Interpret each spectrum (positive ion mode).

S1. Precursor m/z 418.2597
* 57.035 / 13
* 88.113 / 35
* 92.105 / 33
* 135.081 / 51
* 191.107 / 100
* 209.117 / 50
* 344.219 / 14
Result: Composition C24H36NO5+; not identified further. Likely class: Benzene and substituted derivatives. Retention time: 3.4 min. Collision energy 30.
Fragment ions: 57.035 = C3H5O+ | 135.081 = C9H11O+ | 191.107 = C12H15O2+

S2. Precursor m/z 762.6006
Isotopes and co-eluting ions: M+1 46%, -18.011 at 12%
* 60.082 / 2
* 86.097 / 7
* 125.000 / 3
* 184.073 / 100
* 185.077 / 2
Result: [M+H]+ of PC 34:0, C42H84NO8P (rule-based lipid annotation). Sum composition; the individual chains are not resolved. Retention time: 3.2 min. Collision energy 30.
Fragment ions: 86.097 = C5H12N+ | 184.073 = C5H15NO4P+

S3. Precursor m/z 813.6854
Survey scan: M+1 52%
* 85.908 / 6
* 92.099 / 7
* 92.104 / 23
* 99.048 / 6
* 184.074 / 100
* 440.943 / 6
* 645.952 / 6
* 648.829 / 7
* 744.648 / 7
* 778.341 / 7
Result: [M+H]+ of SM 42:2;O2, C47H93N2O6P (rule-based lipid annotation). Retention time: 3.5 min. Collision energy 30.
Fragment ions: 184.074 = C5H15NO4P+

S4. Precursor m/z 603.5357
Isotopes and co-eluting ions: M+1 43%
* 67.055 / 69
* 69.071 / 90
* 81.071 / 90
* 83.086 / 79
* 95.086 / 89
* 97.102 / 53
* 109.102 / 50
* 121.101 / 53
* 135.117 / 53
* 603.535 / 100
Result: C39H71O4+; most likely C39H72O5 as [M+H-H2O]+. No structure assigned. Likely class: Glycerolipids. Retention time: 3.4 min. Collision energy 30.
Fragment ions: 67.055 = C5H7+ | 69.071 = C5H9+ | 81.071 = C6H9+ | 83.086 = C6H11+ | 95.086 = C7H11+ | 97.102 = C7H13+ | 109.102 = C8H13+ | 121.101 = C9H13+ | 135.117 = C10H15+ | 603.535 = C39H71O4+ (precursor)

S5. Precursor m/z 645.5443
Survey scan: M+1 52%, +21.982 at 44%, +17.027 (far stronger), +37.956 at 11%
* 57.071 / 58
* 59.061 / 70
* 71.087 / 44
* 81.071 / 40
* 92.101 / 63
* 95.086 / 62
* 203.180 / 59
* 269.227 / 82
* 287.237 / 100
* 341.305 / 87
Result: Best ion formula, uncertain: C39H74NaO5+. Retention time: 3.1 min. Collision energy 30.
Fragment ions: 57.071 = C4H9+ | 71.087 = C5H11+ | 81.071 = C6H9+ | 95.086 = C7H11+ | 203.180 = C15H23+ | 269.227 = C20H29+ | 287.237 = C18H32NaO+

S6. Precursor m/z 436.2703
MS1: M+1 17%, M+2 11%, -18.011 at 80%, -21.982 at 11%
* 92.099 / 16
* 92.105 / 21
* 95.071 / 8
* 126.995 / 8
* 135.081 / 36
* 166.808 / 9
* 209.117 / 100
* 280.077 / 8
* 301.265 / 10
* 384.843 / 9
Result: Unassigned. Retention time: 3.4 min. Collision energy 30.

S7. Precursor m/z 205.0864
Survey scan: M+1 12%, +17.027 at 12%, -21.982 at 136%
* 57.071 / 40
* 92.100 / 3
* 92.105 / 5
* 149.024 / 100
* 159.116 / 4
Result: Composition C12H13O3+; not identified further. Likely class: Benzene and substituted derivatives. Retention time: 3.4 min. Collision energy 30.
Fragment ions: 57.071 = C4H9+ (loss of C8H4O3) | 149.024 = C8H5O3+ (loss of C4H8)
Structure candidates for C12H14O4 [M+H-H2O]+, most likely first: Diethyl phthalate, CCOC(=O)c1ccccc1C(=O)OCC, p=30% | Monobutyl phthalate, CCCCOC(=O)c1ccccc1C(=O)O, p=8% | none of these, p=62%

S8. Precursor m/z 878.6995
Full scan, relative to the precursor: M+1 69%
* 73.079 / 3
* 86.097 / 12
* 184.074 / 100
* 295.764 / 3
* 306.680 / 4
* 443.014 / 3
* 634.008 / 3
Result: ether phosphatidylcholine; PC O-44:5; C52H96NO7P; [M+H]+. Sum composition; the individual chains are not resolved. Retention time: 3.2 min. Collision energy 30.
Fragment ions: 86.097 = C5H12N+ | 184.074 = C5H15NO4P+

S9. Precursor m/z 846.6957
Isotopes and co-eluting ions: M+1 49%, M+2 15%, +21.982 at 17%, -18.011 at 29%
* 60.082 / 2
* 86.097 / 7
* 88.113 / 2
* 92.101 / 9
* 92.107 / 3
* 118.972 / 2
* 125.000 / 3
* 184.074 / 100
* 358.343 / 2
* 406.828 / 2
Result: Level 3: PC 40:0 | C48H96NO8P | [M+H]+. Retention time: 3.3 min. Collision energy 30.
Fragment ions: 86.097 = C5H12N+ | 184.074 = C5H15NO4P+

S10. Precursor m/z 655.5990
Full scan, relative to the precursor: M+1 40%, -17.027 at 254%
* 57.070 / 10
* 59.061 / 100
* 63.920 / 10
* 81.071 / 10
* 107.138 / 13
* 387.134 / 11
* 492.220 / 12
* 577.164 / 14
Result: Composition C39H79N2O5+; not identified further. This ion alone may not settle the call. Retention time: 3.2 min. Collision energy 30.
Fragment ions: 57.070 = C4H9+ | 59.061 = C2H7N2+ | 81.071 = C6H9+

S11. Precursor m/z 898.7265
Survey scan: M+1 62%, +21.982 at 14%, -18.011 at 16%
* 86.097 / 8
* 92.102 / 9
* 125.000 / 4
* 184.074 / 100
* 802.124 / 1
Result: Fragments are those of a phosphatidylcholine. Mass fits PC 44:2, C52H100NO8P, as [M+H]+. Only the total of carbons and double bonds is known. Retention time: 3.3 min. Collision energy 30.
Fragment ions: 86.097 = C5H12N+ | 125.000 = C2H6O4P+ | 184.074 = C5H15NO4P+

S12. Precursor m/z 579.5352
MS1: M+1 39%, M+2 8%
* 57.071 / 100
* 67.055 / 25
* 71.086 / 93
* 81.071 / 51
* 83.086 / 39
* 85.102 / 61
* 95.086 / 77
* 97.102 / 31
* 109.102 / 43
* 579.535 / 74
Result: Composition C37H71O4+; not identified further. Likely class: Glycerolipids. Retention time: 3.2 min. Collision energy 30.
Fragment ions: 57.071 = C4H9+ | 67.055 = C5H7+ | 71.086 = C5H11+ | 81.071 = C6H9+ | 83.086 = C6H11+ | 85.102 = C6H13+ | 95.086 = C7H11+ | 97.102 = C7H13+ | 109.102 = C8H13+ | 579.535 = C37H71O4+ (precursor)

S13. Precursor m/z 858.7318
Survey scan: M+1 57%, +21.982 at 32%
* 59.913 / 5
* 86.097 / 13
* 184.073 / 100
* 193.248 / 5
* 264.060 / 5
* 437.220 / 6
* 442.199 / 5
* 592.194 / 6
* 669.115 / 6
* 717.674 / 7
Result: Lipid: PC O-42:1 (C50H100NO7P, [M+H]+). Only the total of carbons and double bonds is known. Retention time: 3.3 min. Collision energy 30.
Fragment ions: 86.097 = C5H12N+ | 184.073 = C5H15NO4P+

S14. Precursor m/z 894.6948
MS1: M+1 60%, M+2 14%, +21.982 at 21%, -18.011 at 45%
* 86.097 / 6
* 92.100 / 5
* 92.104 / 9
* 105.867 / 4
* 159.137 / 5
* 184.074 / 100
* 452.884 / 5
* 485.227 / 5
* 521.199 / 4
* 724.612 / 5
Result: [M+H]+ of PC 44:4, C52H96NO8P (rule-based lipid annotation). Retention time: 3.1 min. Collision energy 30.
Fragment ions: 86.097 = C5H12N+ | 184.074 = C5H15NO4P+

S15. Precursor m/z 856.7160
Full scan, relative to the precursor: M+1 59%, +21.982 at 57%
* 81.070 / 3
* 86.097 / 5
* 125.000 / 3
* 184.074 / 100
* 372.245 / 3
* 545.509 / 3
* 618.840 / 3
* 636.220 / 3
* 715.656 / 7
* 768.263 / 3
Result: ether phosphatidylcholine; PC O-42:2; C50H98NO7P; [M+H]+. Sum composition; the individual chains are not resolved. Retention time: 3.3 min. Collision energy 30.
Fragment ions: 86.097 = C5H12N+ | 184.074 = C5H15NO4P+

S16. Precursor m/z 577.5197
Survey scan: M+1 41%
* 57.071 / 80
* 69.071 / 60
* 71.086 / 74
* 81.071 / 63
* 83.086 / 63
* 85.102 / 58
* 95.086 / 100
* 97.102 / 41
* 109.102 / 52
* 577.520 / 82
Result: Composition C37H69O4+; not identified further. Retention time: 3.4 min. Collision energy 30.
Fragment ions: 57.071 = C4H9+ | 69.071 = C5H9+ | 71.086 = C5H11+ | 81.071 = C6H9+ | 83.086 = C6H11+ | 85.102 = C6H13+ | 95.086 = C7H11+ | 97.102 = C7H13+ | 109.102 = C8H13+ | 577.520 = C37H69O4+ (precursor)

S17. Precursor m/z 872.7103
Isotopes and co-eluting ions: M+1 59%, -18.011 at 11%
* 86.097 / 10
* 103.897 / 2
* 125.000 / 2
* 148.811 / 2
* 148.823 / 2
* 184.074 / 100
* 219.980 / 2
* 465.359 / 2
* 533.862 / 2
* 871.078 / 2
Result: PC 42:1, C50H98NO8P, [M+H]+; phosphatidylcholine by its class-specific fragments. Retention time: 3.3 min. Collision energy 30.
Fragment ions: 86.097 = C5H12N+ | 184.074 = C5H15NO4P+

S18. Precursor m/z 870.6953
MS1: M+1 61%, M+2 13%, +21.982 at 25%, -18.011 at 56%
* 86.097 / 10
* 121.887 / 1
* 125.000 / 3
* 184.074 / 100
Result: C50H97NO8P+; most likely C50H96NO8P as [M+H]+. No structure assigned. Likely class: Glycerophospholipids. Retention time: 3.2 min. Collision energy 30.
Fragment ions: 86.097 = C5H12N+ | 184.074 = C5H15NO4P+

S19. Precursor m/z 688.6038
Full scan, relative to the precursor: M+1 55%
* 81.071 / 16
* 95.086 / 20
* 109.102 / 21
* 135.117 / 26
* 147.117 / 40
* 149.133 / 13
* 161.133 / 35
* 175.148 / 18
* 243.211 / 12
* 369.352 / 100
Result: Composition C45H79NNaO2+; not identified further. This ion alone may not settle the call. Retention time: 3.5 min. Collision energy 30.
Fragment ions: 81.071 = C6H9+ | 95.086 = C7H11+ | 109.102 = C8H13+ | 135.117 = C10H15+ | 147.117 = C11H15+ | 149.133 = C11H17+ | 161.133 = C12H17+ | 175.148 = C13H19+

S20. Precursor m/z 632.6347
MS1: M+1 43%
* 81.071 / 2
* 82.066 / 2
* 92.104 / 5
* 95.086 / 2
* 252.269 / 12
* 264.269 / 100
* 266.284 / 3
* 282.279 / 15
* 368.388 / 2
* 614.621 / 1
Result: [M+H-H2O]+ of Cer 18:1;O2/24:0, C42H83NO3 (rule-based lipid annotation). Double-bond positions are not determined. Retention time: 3.3 min. Collision energy 30.

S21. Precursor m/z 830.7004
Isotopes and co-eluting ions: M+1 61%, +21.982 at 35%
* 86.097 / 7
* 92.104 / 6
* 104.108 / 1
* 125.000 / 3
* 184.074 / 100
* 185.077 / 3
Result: Level 3: PC O-40:1 | C48H96NO7P | [M+H]+. Retention time: 3.2 min. Collision energy 30.
Fragment ions: 86.097 = C5H12N+ | 184.074 = C5H15NO4P+

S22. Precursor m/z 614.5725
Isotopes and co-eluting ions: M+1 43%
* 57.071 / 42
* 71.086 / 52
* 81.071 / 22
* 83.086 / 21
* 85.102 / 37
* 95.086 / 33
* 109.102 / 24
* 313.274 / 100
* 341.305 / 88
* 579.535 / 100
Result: diacylglycerol; DG 16:0_18:0; C37H72O5; [M+NH4]+. Branching and the place of the chain on the backbone are not determined. Retention time: 3.3 min. Collision energy 30.
Fragment ions: 57.071 = C4H9+ | 71.086 = C5H11+ | 81.071 = C6H9+ | 83.086 = C6H11+ | 85.102 = C6H13+ | 95.086 = C7H11+ | 109.102 = C8H13+

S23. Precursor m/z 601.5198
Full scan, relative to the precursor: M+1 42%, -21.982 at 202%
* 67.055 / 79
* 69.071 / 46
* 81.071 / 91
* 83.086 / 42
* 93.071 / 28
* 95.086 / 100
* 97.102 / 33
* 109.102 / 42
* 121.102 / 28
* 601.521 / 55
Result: Composition C39H69O4+; not identified further. Likely class: Glycerolipids. Retention time: 3.3 min. Collision energy 30.
Fragment ions: 67.055 = C5H7+ | 69.071 = C5H9+ | 81.071 = C6H9+ | 83.086 = C6H11+ | 93.071 = C7H9+ | 95.086 = C7H11+ | 97.102 = C7H13+ | 109.102 = C8H13+ | 121.102 = C9H13+ | 601.521 = C39H69O4+ (precursor)

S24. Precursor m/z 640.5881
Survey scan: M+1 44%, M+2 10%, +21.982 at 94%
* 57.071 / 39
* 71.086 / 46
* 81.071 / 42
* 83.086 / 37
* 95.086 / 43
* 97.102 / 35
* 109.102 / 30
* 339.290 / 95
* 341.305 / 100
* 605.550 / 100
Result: Fragments are those of a diacylglycerol. Mass fits DG 18:0_18:1, C39H74O5, as [M+NH4]+. Chain lengths come from the fragments; sn-positions and double-bond positions are open. Retention time: 3.2 min. Collision energy 30.
Fragment ions: 57.071 = C4H9+ | 71.086 = C5H11+ | 81.071 = C6H9+ | 83.086 = C6H11+ | 95.086 = C7H11+ | 97.102 = C7H13+ | 109.102 = C8H13+ | 339.290 = C21H39O3+

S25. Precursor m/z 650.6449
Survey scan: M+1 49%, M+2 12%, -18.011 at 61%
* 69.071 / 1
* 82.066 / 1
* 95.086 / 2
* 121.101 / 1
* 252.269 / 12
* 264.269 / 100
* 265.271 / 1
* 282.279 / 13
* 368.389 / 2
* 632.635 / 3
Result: Level 3: Cer 18:1;O2/24:0 | C42H83NO3 | [M+H]+. Retention time: 3.3 min. Collision energy 30.

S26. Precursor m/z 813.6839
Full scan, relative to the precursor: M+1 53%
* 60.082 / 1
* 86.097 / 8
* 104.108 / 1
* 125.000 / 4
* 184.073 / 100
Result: Fragments are those of a sphingomyelin. Mass fits SM 42:2;O2, C47H93N2O6P, as [M+H]+. Only the total of carbons and double bonds is known. Retention time: 3.1 min. Collision energy 30.
Fragment ions: 86.097 = C5H12N+ | 184.073 = C5H15NO4P+

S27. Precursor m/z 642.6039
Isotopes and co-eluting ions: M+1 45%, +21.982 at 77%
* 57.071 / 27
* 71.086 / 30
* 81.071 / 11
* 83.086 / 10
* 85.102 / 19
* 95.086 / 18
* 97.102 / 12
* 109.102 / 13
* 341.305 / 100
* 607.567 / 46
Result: DG 18:0_18:0, C39H76O5, [M+NH4]+; diacylglycerol by its class-specific fragments. The spectrum gives chain length, not branching or attachment site. Retention time: 3.3 min. Collision energy 30.
Fragment ions: 57.071 = C4H9+ | 71.086 = C5H11+ | 81.071 = C6H9+ | 83.086 = C6H11+ | 85.102 = C6H13+ | 95.086 = C7H11+ | 97.102 = C7H13+ | 109.102 = C8H13+

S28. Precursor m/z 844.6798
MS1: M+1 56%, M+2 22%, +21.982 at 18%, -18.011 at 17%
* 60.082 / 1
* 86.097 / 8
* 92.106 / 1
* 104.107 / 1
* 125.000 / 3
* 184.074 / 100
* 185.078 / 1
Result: Level 3: PC 40:1 | C48H94NO8P | [M+H]+. Only the total of carbons and double bonds is known. Retention time: 3.2 min. Collision energy 30.
Fragment ions: 86.097 = C5H12N+ | 184.074 = C5H15NO4P+

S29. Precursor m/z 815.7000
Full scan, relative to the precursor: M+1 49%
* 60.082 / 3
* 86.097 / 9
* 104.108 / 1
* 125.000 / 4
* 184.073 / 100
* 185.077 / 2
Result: SM 42:1;O2, C47H95N2O6P, [M+H]+; sphingomyelin by its class-specific fragments. Sum composition; the individual chains are not resolved. Retention time: 3.3 min. Collision energy 30.
Fragment ions: 86.097 = C5H12N+ | 125.000 = C2H6O4P+ | 184.073 = C5H15NO4P+

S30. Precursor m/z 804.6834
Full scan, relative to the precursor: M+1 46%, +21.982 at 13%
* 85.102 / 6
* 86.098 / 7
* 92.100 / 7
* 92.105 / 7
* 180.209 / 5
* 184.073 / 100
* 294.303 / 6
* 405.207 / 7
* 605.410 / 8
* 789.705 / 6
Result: [M+H]+ of PC O-38:0, C46H94NO7P (rule-based lipid annotation). Only the total of carbons and double bonds is known. Retention time: 3.4 min. Collision energy 30.
Fragment ions: 85.102 = C6H13+ | 86.098 = C5H12N+ | 184.073 = C9H12O4+•

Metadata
Organism: Homo sapiens
Mass spectrometer: Thermo Q Exactive Orbitrap
Strain: A375
Material: melanoma cells
Extract: methanol
Method: positive ion mode, C18 reversed phase
Sample metadata: chromatography: Reversed phase; Phenomenex Kinetex C18 (30 x 2.1mm,1.7 um)
Title: Ranolazine induced metabolic rewiring improves melanoma responses to targeted therapy and immunotherapy - lipidomics
